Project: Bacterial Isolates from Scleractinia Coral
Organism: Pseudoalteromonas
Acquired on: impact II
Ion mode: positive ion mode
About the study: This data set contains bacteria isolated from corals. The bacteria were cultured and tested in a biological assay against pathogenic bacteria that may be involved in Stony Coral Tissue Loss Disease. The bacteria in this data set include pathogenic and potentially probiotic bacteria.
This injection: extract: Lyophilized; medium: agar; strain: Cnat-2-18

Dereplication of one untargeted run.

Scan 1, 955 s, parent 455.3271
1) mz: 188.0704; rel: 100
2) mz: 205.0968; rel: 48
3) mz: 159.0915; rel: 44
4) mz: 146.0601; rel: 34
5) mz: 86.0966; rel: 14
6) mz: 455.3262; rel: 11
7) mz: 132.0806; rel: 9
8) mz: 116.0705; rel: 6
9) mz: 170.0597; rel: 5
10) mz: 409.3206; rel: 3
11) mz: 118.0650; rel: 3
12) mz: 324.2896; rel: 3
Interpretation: C28H43N2O3+; most likely C28H42N2O3 as [M+H]+. No structure assigned. Class: Carboxylic acids and derivatives.
Fragment ions: 86.0966: C5H12N+; 116.0705: C5H10NO2+; 132.0806: C9H10N+; 146.0601: C9H8NO+; 159.0915: C10H11N2+; 170.0597: C11H8NO+; 188.0704: C11H10NO2+; 205.0968: C11H13N2O2+; 455.3262: C28H43N2O3+ (precursor)

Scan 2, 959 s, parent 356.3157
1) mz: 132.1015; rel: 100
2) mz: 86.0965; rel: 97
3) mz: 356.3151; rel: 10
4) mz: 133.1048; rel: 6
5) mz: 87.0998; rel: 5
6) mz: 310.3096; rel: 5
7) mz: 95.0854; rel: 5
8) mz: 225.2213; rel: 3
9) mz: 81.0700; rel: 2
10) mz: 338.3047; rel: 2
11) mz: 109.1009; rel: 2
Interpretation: Level 2: C21H41NO3 | [M+H]+ | CCCCCCCCCCCCCCC(=O)NC(CC(C)C)C(=O)O Chain, branch and double-bond positions are not determined.
Fragment ions: 81.0700: C6H9+; 86.0965: C5H12N+; 95.0854: C7H11+; 109.1009: C8H13+; 132.1015: C6H14NO2+; 225.2213: C15H29O+; 356.3151: C21H42NO3+ (precursor)

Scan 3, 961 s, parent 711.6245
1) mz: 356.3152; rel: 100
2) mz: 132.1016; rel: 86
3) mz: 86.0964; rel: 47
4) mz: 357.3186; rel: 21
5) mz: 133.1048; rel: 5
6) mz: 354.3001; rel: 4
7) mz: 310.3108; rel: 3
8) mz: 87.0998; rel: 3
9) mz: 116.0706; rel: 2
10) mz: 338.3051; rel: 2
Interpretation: The ion is C42H83N2O6+. Class: Carboxylic acids and derivatives.
Fragment ions: 86.0964: C5H12N+; 132.1016: C6H14NO2+; 356.3152: C21H42NO3+

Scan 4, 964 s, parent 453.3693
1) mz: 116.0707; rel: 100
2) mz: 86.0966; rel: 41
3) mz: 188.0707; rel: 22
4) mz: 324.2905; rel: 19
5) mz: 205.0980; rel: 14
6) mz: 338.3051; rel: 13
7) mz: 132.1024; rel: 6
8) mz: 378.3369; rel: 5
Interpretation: C26H49N2O4+; most likely C26H48N2O4 as [M+H]+. No structure assigned. Class: Carboxylic acids and derivatives.
Fragment ions: 86.0966: C5H12N+; 116.0707: C5H10NO2+; 132.1024: C6H14NO2+; 188.0707: C11H10NO2+; 205.0980: C11H13N2O2+; 324.2905: C20H38NO2+; 338.3051: C21H40NO2+; 378.3369: C24H44NO2+ (loss of C2H5NO2)

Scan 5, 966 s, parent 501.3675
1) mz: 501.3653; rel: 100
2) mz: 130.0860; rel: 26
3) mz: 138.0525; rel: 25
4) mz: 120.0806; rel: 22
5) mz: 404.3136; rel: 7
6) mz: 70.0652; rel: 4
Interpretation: C28H50N2NaO4+; most likely C28H50N2O4 as [M+Na]+. No structure assigned. Class: Carboxylic acids and derivatives. This ion alone may not settle the call.
Fragment ions: 70.0652: C4H8N+; 120.0806: C8H10N+; 130.0860: C6H12NO2+; 138.0525: C5H9NNaO2+; 501.3653: C28H50N2NaO4+ (precursor)

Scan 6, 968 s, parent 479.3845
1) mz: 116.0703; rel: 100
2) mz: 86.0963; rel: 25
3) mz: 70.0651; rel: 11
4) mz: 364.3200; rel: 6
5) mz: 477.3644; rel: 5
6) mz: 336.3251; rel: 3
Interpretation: C28H51N2O4+; most likely C28H50N2O4 as [M+H]+. No structure assigned. Class: Carboxylic acids and derivatives.
Fragment ions: 70.0651: C4H8N+; 86.0963: C5H12N+; 116.0703: C5H10NO2+; 364.3200: C23H42NO2+

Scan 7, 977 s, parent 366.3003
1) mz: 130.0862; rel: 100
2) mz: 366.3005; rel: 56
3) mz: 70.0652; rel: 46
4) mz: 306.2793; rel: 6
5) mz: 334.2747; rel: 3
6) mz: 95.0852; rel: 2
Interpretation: C22H40NO3+; most likely C22H39NO3 as [M+H]+. No structure assigned.
Fragment ions: 70.0652: C4H8N+; 130.0862: C6H12NO2+; 306.2793: C20H36NO+ (loss of C2H4O2); 366.3005: C22H40NO3+ (precursor)
Ranked candidates for C22H39NO3 [M+H]+: CCCCCCC=CCCCCCCCC(=O)N1CCCC1C(=O)OC (in silico) (0.15); other (0.85)

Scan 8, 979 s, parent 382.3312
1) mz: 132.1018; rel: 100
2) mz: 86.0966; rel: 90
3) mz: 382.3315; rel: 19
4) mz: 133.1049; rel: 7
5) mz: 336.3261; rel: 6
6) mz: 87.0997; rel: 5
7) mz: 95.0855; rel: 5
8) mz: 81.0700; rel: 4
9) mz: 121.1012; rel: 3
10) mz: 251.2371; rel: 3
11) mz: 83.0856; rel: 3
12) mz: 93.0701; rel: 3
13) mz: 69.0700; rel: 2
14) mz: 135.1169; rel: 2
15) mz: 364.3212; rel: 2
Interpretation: The ion is C23H44NO3+. Class: Carboxylic acids and derivatives.
Fragment ions: 86.0966: C5H12N+; 95.0855: C7H11+; 132.1018: C6H14NO2+; 336.3261: C22H42NO+ (loss of CH2O2); 382.3315: C23H44NO3+ (precursor)

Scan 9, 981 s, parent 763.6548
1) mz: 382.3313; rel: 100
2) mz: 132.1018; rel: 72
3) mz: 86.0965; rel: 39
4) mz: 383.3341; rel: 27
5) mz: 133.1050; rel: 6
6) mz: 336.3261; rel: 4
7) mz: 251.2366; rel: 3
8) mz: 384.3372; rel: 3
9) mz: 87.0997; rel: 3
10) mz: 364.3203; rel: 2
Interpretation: The ion is C46H87N2O6+. Class: Carboxylic acids and derivatives.
Fragment ions: 86.0965: C5H12N+; 132.1018: C6H14NO2+; 382.3313: C23H44NO3+

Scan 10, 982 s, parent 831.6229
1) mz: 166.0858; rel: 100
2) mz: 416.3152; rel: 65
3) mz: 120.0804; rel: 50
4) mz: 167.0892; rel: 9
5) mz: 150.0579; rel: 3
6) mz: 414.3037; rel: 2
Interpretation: Not annotated.

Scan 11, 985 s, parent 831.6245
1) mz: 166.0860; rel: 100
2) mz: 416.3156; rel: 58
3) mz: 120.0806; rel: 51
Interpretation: Not annotated.

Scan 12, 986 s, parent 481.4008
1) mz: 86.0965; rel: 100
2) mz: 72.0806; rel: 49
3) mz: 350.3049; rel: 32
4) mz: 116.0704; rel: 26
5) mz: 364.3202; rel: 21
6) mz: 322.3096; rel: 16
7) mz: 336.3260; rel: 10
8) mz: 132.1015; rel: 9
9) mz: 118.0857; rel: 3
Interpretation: C28H53N2O4+; most likely C28H52N2O4 as [M+H]+. No structure assigned. Class: Carboxylic acids and derivatives.
Fragment ions: 72.0806: C4H10N+; 86.0965: C5H12N+; 116.0704: C5H10NO2+; 132.1015: C6H14NO2+; 322.3096: C21H40NO+; 336.3260: C22H42NO+; 350.3049: C22H40NO2+; 364.3202: C23H42NO2+
